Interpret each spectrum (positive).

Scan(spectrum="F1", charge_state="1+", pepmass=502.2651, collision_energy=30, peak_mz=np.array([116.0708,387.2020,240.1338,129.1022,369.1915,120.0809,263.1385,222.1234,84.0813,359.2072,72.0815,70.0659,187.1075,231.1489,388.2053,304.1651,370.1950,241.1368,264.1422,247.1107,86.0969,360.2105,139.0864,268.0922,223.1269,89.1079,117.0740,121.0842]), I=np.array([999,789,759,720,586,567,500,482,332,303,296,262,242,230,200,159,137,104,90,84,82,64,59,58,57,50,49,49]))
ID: C25H36N5O6+; most likely C25H35N5O6 as [M+H]+. No structure assigned. Confidence 0.93. RT 144 s.
Peak assignments: 70.0659 C4H8N+; 72.0815 C4H10N+; 84.0813 C5H10N+; 86.0969 C5H12N+; 89.1079 C4H13N2+; 116.0708 C5H10NO2+; 120.0809 C8H10N+; 129.1022 C6H13N2O+; 139.0864 C7H11N2O+; 187.1075 C8H15N2O3+; 222.1234 C11H16N3O2+; 231.1489 C14H19N2O+; 240.1338 C11H18N3O3+; 263.1385 C14H19N2O3+; 268.0922 C11H14N3O5+; 304.1651 C16H22N3O3+; 359.2072 C19H27N4O3+; 369.1915 C20H25N4O3+; 387.2020 C20H27N4O4+
Chance of each structure for C25H35N5O6 [M+H]+: NCCCCC(NC(=O)C1CCC(=O)N1)C(=O)NC(Cc1ccccc1)C(=O)N1CCCC1C(=O)O (in silico), p=0.20; other, p=0.80

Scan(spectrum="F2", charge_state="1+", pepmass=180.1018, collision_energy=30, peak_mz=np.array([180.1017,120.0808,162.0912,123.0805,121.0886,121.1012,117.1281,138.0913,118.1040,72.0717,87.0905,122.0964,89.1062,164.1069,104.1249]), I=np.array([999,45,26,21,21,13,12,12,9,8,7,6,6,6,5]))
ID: Ion formula C10H14NO2+; adduct and structure open. Confidence 0.99. RT 134 s.
Peak assignments: 120.0808 C8H10N+ loss of C2H4O2; 121.0886 C8H11N+•; 121.1012 C9H13+ loss of CHNO2; 122.0964 C8H12N+ loss of C2H2O2; 123.0805 C8H11O+ loss of C2H3NO; 138.0913 C8H12NO+ loss of C2H2O; 162.0912 C10H12NO+ loss of H2O; 180.1017 C10H14NO2+ precursor

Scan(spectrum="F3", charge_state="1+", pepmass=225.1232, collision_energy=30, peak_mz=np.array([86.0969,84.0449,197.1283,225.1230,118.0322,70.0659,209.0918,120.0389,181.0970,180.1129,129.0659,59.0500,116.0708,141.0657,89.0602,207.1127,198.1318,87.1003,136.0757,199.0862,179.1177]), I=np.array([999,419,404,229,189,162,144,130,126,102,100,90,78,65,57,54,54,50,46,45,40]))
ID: Ion formula C11H17N2O3+; adduct and structure open. Confidence 0.99. RT 142 s.
Peak assignments: 59.0500 C3H7O+; 70.0659 C4H8N+; 84.0449 C4H6NO+; 86.0969 C5H12N+; 116.0708 C5H10NO2+; 129.0659 C5H9N2O2+ loss of C6H8O; 136.0757 C8H10NO+ loss of C3H7NO2; 141.0657 C6H9N2O2+ loss of C5H8O; 179.1177 C10H15N2O+ loss of CH2O2; 181.0970 C9H13N2O2+ loss of C2H4O; 197.1283 C10H17N2O2+ loss of CO; 207.1127 C11H15N2O2+ loss of H2O; 209.0918 C10H13N2O3+ loss of CH4; 225.1230 C11H17N2O3+ precursor

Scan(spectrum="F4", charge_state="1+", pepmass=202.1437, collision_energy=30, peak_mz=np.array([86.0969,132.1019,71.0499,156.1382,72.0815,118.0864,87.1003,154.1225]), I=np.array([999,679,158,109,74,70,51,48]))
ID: C10H20NO3+; most likely C10H19NO3 as [M+H]+. No structure assigned. Class: Carboxylic acids and derivatives. Confidence 0.98. RT 133 s.
Peak assignments: 71.0499 C4H7O+; 72.0815 C4H10N+; 86.0969 C5H12N+; 118.0864 C5H12NO2+ loss of C5H8O; 132.1019 C6H14NO2+ loss of C4H6O; 154.1225 C9H16NO+ loss of CH4O2; 156.1382 C9H18NO+ loss of CH2O2

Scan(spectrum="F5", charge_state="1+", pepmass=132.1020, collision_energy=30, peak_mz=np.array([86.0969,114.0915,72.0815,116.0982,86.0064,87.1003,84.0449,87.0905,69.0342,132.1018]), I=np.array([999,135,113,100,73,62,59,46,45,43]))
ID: Ion formula C6H14NO2+; adduct and structure open. Class: Carboxylic acids and derivatives. Confidence 1.00. RT 141 s.
Peak assignments: 69.0342 C4H5O+ loss of C2H9NO; 72.0815 C4H10N+ loss of C2H4O2; 84.0449 C4H6NO+ loss of C2H8O; 86.0969 C5H12N+ loss of CH2O2; 114.0915 C6H12NO+ loss of H2O; 132.1018 C6H14NO2+ precursor

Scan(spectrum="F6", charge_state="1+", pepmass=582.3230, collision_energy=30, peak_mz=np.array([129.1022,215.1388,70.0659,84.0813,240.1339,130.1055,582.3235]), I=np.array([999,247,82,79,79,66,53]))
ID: C26H44N7O8+; most likely C26H43N7O8 as [M+H]+. No structure assigned. Class: Polypeptides. Confidence 0.92. RT 143 s.
Peak assignments: 70.0659 C4H8N+; 84.0813 C5H10N+; 129.1022 C6H13N2O+; 215.1388 C10H19N2O3+; 240.1339 C11H18N3O3+; 582.3235 C26H44N7O8+ precursor
Chance of each structure for C26H43N7O8 [M+H]+: CC(C)C(NC(=O)C1CCCN1C(=O)C(CCCCN)NC(=O)C(CCC(N)=O)NC(=O)C1CCC(=O)N1)C(=O)O (in silico), p=0.21; other, p=0.79

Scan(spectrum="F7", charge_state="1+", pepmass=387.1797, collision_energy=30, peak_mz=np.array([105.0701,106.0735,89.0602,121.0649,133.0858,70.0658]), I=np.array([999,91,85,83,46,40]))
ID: C22H27O6+; most likely C22H26O6 as [M+H]+. No structure assigned. Confidence 0.90. RT 137 s.
Peak assignments: 105.0701 C8H9+; 121.0649 C8H9O+
Chance of each structure for C22H26O6 [M+H]+: Cc1ccc(C2OC3COC(c4ccc(C)cc4)OC3C(C(O)CO)O2)cc1, p=0.51; Cc1ccc(C2OCC(C3OC(c4ccc(C)cc4)OC3C(O)CO)O2)cc1, p=0.05; Cc1ccc(C2OCC(C(O)C(O)C3COC(c4ccc(C)cc4)O3)O2)cc1, p=0.04; other, p=0.40

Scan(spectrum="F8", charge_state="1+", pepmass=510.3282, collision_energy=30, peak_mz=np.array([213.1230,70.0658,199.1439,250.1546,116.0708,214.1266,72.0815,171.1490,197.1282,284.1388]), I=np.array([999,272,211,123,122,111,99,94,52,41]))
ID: C25H44N5O6+; most likely C25H43N5O6 as [M+H]+. No structure assigned. Class: Polypeptides. Confidence 0.91. RT 132 s.
Peak assignments: 70.0658 C4H8N+; 72.0815 C4H10N+; 116.0708 C5H10NO2+; 171.1490 C9H19N2O+; 197.1282 C10H17N2O2+; 199.1439 C10H19N2O2+; 213.1230 C10H17N2O3+; 250.1546 C13H20N3O2+
Chance of each structure for C25H43N5O6 [M+H]+: CC(C)C(N)C(=O)NC(C(=O)NC(C(=O)N1CCCC1C(=O)N1CCCC1C(=O)O)C(C)C)C(C)C, p=0.50; other, p=0.50

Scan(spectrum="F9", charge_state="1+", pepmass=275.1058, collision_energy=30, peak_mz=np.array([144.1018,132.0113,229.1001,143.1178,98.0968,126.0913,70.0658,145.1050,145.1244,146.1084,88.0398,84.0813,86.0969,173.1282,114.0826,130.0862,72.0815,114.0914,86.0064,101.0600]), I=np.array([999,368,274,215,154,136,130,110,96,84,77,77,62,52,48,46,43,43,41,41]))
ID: C11H19N2O4S+; most likely C11H18N2O4S as [M+H]+. No structure assigned. Class: Carboxylic acids and derivatives. Confidence 0.77. RT 140 s.
Peak assignments: 70.0658 C4H8N+; 72.0815 C4H10N+; 84.0813 C5H10N+; 86.0064 C3H4NS+; 86.0969 C5H12N+; 88.0398 C3H6NO2+; 98.0968 C6H12N+; 101.0600 C5H9O2+; 114.0914 C6H12NO+; 126.0913 C7H12NO+; 130.0862 C6H12NO2+; 132.0113 C4H6NO2S+; 143.1178 C7H15N2O+; 144.1018 C7H14NO2+; 173.1282 C8H17N2O2+; 229.1001 C10H17N2O2S+ loss of CH2O2

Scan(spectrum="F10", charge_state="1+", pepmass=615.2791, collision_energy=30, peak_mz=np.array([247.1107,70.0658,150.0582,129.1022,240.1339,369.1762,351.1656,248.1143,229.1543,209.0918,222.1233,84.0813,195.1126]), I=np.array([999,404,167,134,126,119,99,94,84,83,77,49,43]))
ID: C26H43N6O9S+; most likely C26H42N6O9S as [M+H]+. No structure assigned. Class: Polypeptides. Confidence 0.95. RT 144 s.
Peak assignments: 70.0658 C4H8N+; 84.0813 C5H10N+; 129.1022 C6H13N2O+; 150.0582 C5H12NO2S+; 195.1126 C10H15N2O2+; 209.0918 C10H13N2O3+; 222.1233 C11H16N3O2+; 229.1543 C11H21N2O3+; 240.1339 C11H18N3O3+; 247.1107 C10H19N2O3S+
Chance of each structure for C26H42N6O9S [M+H]+: CSCCC(NC(=O)C1CCCN1C(=O)C(CCC(=O)O)NC(=O)C(CCCCN)NC(=O)C1CCC(=O)N1)C(=O)O (in silico), p=0.21; other, p=0.79

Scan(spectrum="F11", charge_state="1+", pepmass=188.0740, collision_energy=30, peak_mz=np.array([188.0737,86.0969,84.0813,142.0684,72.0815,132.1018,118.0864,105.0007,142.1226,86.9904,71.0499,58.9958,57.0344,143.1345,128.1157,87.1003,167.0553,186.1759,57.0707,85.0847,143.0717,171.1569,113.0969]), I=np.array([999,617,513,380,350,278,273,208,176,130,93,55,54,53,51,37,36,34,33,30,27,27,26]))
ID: Ion formula C8H14NO2S+; adduct and structure open. Class: Carboxylic acids and derivatives. Confidence 1.00. RT 135 s.
Peak assignments: 57.0344 C3H5O+; 57.0707 C4H9+; 58.9958 C2H3S+; 71.0499 C4H7O+; 72.0815 C4H10N+; 84.0813 C5H10N+; 86.0969 C5H12N+; 86.9904 C3H3OS+; 105.0007 C3H5O2S+ loss of C5H9N; 113.0969 C7H13O+ loss of CHNOS; 118.0864 C5H12NO2+ loss of C3H2S; 142.0684 C7H12NS+ loss of CH2O2; 188.0737 C8H14NO2S+ precursor

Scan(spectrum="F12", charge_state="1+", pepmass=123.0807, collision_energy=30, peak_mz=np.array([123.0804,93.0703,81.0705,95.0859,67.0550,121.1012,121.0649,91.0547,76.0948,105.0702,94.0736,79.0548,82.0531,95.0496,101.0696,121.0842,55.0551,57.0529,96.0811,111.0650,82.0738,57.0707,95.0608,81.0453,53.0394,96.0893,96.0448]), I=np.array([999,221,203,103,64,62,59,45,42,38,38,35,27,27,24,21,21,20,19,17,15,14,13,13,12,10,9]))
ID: C8H11O+; most likely C8H10O as [M+H]+. No structure assigned. Confidence 0.97. RT 137 s.
Peak assignments: 53.0394 C4H5+ loss of C4H6O; 55.0551 C4H7+ loss of C4H4O; 57.0707 C4H9+ loss of C4H2O; 67.0550 C5H7+ loss of C3H4O; 79.0548 C6H7+ loss of C2H4O; 81.0705 C6H9+ loss of C2H2O; 91.0547 C7H7+ loss of CH4O; 93.0703 C7H9+ loss of CH2O; 95.0496 C6H7O+ loss of C2H4; 95.0859 C7H11+ loss of CO; 105.0702 C8H9+ loss of H2O; 123.0804 C8H11O+ precursor

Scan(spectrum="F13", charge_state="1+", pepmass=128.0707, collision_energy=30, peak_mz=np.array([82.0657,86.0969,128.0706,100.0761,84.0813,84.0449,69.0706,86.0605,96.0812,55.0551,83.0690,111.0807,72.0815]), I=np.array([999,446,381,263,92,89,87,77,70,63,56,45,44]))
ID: Ion formula C6H10NO2+; adduct and structure open. Confidence 0.99. RT 143 s.
Peak assignments: 55.0551 C4H7+ loss of C2H3NO2; 69.0706 C5H9+ loss of CHNO2; 72.0815 C4H10N+ loss of C2O2; 82.0657 C5H8N+ loss of CH2O2; 84.0449 C4H6NO+ loss of C2H4O; 84.0813 C5H10N+ loss of CO2; 86.0605 C4H8NO+ loss of C2H2O; 100.0761 C5H10NO+ loss of CO; 128.0706 C6H10NO2+ precursor

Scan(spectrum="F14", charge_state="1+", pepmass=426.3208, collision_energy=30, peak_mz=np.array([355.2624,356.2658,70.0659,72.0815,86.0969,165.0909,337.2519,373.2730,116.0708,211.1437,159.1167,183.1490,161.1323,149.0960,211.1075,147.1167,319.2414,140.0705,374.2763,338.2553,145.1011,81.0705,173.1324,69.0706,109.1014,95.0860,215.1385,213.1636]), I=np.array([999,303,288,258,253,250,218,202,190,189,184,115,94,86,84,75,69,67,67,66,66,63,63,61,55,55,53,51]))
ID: Ion formula C24H44NO5+; adduct and structure open. Class: Steroids and steroid derivatives. Confidence 0.98. RT 136 s.
Peak assignments: 69.0706 C5H9+; 81.0705 C6H9+; 95.0860 C7H11+; 109.1014 C8H13+; 145.1011 C11H13+; 147.1167 C11H15+; 149.0960 C10H13O+; 159.1167 C12H15+; 161.1323 C12H17+; 165.0909 C10H13O2+; 173.1324 C13H17+; 213.1636 C16H21+; 337.2519 C24H33O+ loss of H11NO4; 355.2624 C24H35O2+ loss of H9NO3; 373.2730 C24H37O3+ loss of 2 H2O + NH3

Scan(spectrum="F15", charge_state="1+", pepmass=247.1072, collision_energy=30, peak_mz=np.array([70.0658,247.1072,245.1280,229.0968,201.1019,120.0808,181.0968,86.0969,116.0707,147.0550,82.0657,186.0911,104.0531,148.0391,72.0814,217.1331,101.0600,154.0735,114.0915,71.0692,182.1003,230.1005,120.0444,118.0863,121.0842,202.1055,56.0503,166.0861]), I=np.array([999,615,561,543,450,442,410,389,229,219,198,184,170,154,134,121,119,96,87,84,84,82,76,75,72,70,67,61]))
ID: C13H15N2O3+; most likely C13H14N2O3 as [M+H]+. No structure assigned. Confidence 0.92. RT 139 s.
Peak assignments: 56.0503 C3H6N+; 70.0658 C4H8N+; 72.0814 C4H10N+; 82.0657 C5H8N+; 101.0600 C5H9O2+; 116.0707 C5H10NO2+; 120.0444 C7H6NO+; 120.0808 C8H10N+; 147.0550 C8H7N2O+; 148.0391 C8H6NO2+ loss of C5H9NO; 166.0861 C9H12NO2+ loss of C4H3NO; 181.0968 C9H13N2O2+ loss of C4H2O; 186.0911 C12H12NO+ loss of CH3NO2; 201.1019 C12H13N2O+ loss of CH2O2; 229.0968 C13H13N2O2+ loss of H2O; 247.1072 C13H15N2O3+ precursor

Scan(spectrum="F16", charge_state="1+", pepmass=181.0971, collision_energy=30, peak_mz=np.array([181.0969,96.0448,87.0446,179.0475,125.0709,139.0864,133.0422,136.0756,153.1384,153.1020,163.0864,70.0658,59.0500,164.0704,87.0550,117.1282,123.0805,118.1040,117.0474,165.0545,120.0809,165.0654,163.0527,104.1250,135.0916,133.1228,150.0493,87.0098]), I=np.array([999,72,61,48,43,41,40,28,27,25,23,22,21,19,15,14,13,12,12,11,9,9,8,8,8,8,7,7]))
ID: Ion formula C9H13N2O2+; adduct and structure open. Possibly formed in the source. Confidence 0.98. RT 142 s.
Peak assignments: 59.0500 C3H7O+; 70.0658 C4H8N+; 87.0446 C4H7O2+ loss of C5H6N2; 87.0550 C3H7N2O+ loss of C6H6O; 96.0448 C5H6NO+ loss of C4H7NO; 120.0809 C8H10N+ loss of CH3NO2; 123.0805 C8H11O+ loss of CH2N2O; 125.0709 C6H9N2O+ loss of C3H4O; 135.0916 C8H11N2+ loss of CH2O2; 136.0756 C8H10NO+ loss of CH3NO; 139.0864 C7H11N2O+ loss of C2H2O; 153.1020 C8H13N2O+ loss of CO; 163.0864 C9H11N2O+ loss of H2O; 164.0704 C9H10NO2+ loss of NH3; 165.0654 C8H9N2O2+ loss of CH4; 181.0969 C9H13N2O2+ precursor

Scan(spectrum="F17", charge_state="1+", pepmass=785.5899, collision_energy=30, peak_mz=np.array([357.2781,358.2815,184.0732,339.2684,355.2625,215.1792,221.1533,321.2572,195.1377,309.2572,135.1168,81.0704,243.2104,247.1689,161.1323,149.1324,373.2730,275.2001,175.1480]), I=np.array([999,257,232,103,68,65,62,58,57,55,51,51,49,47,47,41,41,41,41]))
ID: Ion formula C48H81O8+; adduct and structure open. Class: Steroids and steroid derivatives. Confidence 1.00. RT 134 s.
Peak assignments: 81.0704 C6H9+; 135.1168 C10H15+; 149.1324 C11H17+; 161.1323 C12H17+; 175.1480 C13H19+; 184.0732 C9H12O4+•; 195.1377 C12H19O2+; 215.1792 C16H23+; 221.1533 C14H21O2+; 243.2104 C18H27+; 247.1689 C16H23O2+; 275.2001 C18H27O2+; 309.2572 C23H33+; 321.2572 C24H33+; 339.2684 C24H35O+; 355.2625 C24H35O2+; 357.2781 C24H37O2+; 373.2730 C24H37O3+
Chance of each structure for C24H40O4 [2M+H]+: Deoxycholic acid, CC(CCC(=O)O)C1CCC2C3CCC4CC(O)CCC4(C)C3CC(O)C12C, p=0.30; ChenoDeoxyCholic acid, CC(CCC(=O)O)C1CCC2C3C(O)CC4CC(O)CCC4(C)C3CCC12C, p=0.13; Hyodeoxycholic acid, CC(CCC(=O)O)C1CCC2C3CC(O)C4CC(O)CCC4(C)C3CCC12C, p=0.05; CC(CCC(=O)O)C1CCC2C3CCC4CC(O)CCC4(C)C3C(O)CC12C, p=0.04; 1beta,3alpha-Dihydroxy-5beta-cholan-24-oic Acid, CC(CCC(=O)O)C1CCC2C3CCC4CC(O)CC(O)C4(C)C3CCC12C, p=0.03; other, p=0.45

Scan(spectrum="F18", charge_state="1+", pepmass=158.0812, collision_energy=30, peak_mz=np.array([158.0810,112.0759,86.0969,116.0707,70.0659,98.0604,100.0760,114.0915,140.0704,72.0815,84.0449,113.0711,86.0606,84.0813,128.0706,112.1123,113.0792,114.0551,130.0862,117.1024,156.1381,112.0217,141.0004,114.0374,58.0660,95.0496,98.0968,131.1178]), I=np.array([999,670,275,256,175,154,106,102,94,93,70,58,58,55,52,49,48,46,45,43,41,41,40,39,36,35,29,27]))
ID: Ion formula C7H12NO3+; adduct and structure open. Confidence 1.00. RT 141 s.
Peak assignments: 58.0660 C3H8N+; 70.0659 C4H8N+ loss of C3H4O3; 72.0815 C4H10N+ loss of C3H2O3; 84.0449 C4H6NO+ loss of C3H6O2; 84.0813 C5H10N+ loss of C2H2O3; 86.0606 C4H8NO+ loss of C3H4O2; 86.0969 C5H12N+ loss of C2O3; 95.0496 C6H7O+ loss of CH5NO2; 98.0604 C5H8NO+ loss of C2H4O2; 100.0760 C5H10NO+ loss of C2H2O2; 112.0759 C6H10NO+ loss of CH2O2; 114.0551 C5H8NO2+ loss of C2H4O; 114.0915 C6H12NO+ loss of CO2; 116.0707 C5H10NO2+ loss of C2H2O; 128.0706 C6H10NO2+ loss of CH2O; 130.0862 C6H12NO2+ loss of CO; 140.0704 C7H10NO2+ loss of H2O; 158.0810 C7H12NO3+ precursor

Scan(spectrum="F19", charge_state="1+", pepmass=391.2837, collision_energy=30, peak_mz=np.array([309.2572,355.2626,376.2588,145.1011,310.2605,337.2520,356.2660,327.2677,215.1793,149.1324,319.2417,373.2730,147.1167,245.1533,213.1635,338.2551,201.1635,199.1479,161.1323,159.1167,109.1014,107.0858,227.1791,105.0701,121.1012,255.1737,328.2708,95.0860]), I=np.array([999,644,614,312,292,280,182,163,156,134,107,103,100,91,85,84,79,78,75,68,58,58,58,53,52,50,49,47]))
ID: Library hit: 12-Ketolithocholic acid; C24H38O4; [M+H]+; CC12C(=O)CC3C(CCC4CC(O)CCC43C)C1CCC2C(C)CCC(=O)O. (Lipids and lipid-like molecules > Steroids and steroid derivatives). RT 131 s.
Peak assignments: 95.0860 C7H11+; 105.0701 C8H9+; 107.0858 C8H11+; 109.1014 C8H13+; 121.1012 C9H13+; 145.1011 C11H13+; 147.1167 C11H15+; 149.1324 C11H17+; 159.1167 C12H15+; 161.1323 C12H17+; 199.1479 C15H19+; 201.1635 C15H21+; 213.1635 C16H21+; 215.1793 C16H23+; 227.1791 C17H23+; 245.1533 C16H21O2+; 309.2572 C23H33+ loss of CH6O4; 319.2417 C24H31+ loss of H8O4; 327.2677 C23H35O+ loss of CH2O2 + H2O; 337.2520 C24H33O+ loss of 3 H2O; 355.2626 C24H35O2+ loss of 2 H2O; 373.2730 C24H37O3+ loss of H2O

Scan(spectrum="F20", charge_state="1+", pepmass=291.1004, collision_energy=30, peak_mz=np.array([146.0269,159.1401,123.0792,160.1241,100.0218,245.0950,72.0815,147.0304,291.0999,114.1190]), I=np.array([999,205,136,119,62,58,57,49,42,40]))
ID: C11H19N2O5S+; most likely C11H18N2O5S as [M+H]+. No structure assigned. Class: Carboxylic acids and derivatives. Confidence 0.97. RT 143 s.
Peak assignments: 72.0815 C4H10N+; 100.0218 C4H6NS+; 146.0269 C5H8NO2S+; 245.0950 C10H17N2O3S+ loss of CH2O2; 291.0999 C11H19N2O5S+ precursor

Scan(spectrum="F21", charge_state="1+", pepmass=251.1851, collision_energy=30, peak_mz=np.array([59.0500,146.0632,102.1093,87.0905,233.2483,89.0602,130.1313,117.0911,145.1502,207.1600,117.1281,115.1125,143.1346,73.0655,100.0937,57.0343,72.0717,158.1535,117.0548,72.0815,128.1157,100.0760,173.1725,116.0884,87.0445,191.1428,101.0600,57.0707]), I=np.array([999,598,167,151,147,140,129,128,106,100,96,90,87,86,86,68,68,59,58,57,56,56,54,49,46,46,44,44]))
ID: C12H27O5+; most likely C12H26O5 as [M+H]+. No structure assigned. Class: Organooxygen compounds. Confidence 0.92. RT 135 s.
Peak assignments: 57.0343 C3H5O+; 57.0707 C4H9+; 59.0500 C3H7O+; 73.0655 C4H9O+; 87.0445 C4H7O2+; 89.0602 C4H9O2+; 101.0600 C5H9O2+; 115.1125 C7H15O+; 117.0548 C5H9O3+; 117.0911 C6H13O2+; 117.1281 C7H17O+; 207.1600 C10H23O4+ loss of C2H4O
Chance of each structure for C12H26O5 [M+H]+: Tetrapropylene glycol, CC(O)COC(C)COC(C)COC(C)CO, p=0.10; 3-[3-[3-(3-hydroxypropoxy)propoxy]propoxy]propan-1-ol, OCCCOCCCOCCCOCCCO, p=0.04; other, p=0.86

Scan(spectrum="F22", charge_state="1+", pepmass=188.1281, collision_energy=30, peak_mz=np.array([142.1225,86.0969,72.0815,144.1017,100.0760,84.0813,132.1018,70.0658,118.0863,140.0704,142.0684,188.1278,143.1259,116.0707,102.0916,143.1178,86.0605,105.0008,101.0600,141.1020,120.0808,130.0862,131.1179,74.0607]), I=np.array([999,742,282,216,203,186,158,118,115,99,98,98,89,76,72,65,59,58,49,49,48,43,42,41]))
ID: C9H18NO3+; most likely C9H17NO3 as [M+H]+. No structure assigned. Class: Carboxylic acids and derivatives. Confidence 0.90. RT 138 s.
Peak assignments: 70.0658 C4H8N+; 72.0815 C4H10N+; 74.0607 C3H8NO+; 84.0813 C5H10N+; 86.0605 C4H8NO+; 86.0969 C5H12N+; 100.0760 C5H10NO+ loss of C4H8O2; 101.0600 C5H9O2+ loss of C4H9NO; 102.0916 C5H12NO+ loss of C4H6O2; 116.0707 C5H10NO2+ loss of C4H8O; 118.0863 C5H12NO2+ loss of C4H6O; 120.0808 C8H10N+ loss of CH8O3; 130.0862 C6H12NO2+ loss of C3H6O; 132.1018 C6H14NO2+ loss of C3H4O; 140.0704 C7H10NO2+ loss of C2H8O; 142.1225 C8H16NO+ loss of CH2O2; 144.1017 C7H14NO2+ loss of C2H4O; 188.1278 C9H18NO3+ precursor
Chance of each structure for C9H17NO3 [M+H]+: 4-methyl-2-(propanoylamino)pentanoic acid, CCC(=O)NC(CC(C)C)C(=O)O, p=0.05; 4-methyl-2-(2-oxopropylamino)pentanoic acid, CC(=O)CNC(CC(C)C)C(=O)O, p=0.05; 3-methyl-2-(propanoylamino)pentanoic acid, CCC(=O)NC(C(=O)O)C(C)CC (in silico), p=0.04; other, p=0.86

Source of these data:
Sample origin: Mus musculus gut microbiota
Acquired on: Thermo Q Exactive Orbitrap
Study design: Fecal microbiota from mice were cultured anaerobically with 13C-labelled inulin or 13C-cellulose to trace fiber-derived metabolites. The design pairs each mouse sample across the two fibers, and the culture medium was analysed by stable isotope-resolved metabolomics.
Treatment: 13C-cellulose
Dose: 4 g/L
Material: culture medium of fecal microbiota
Method: HILIC positive mode
Time: 24 h
Study: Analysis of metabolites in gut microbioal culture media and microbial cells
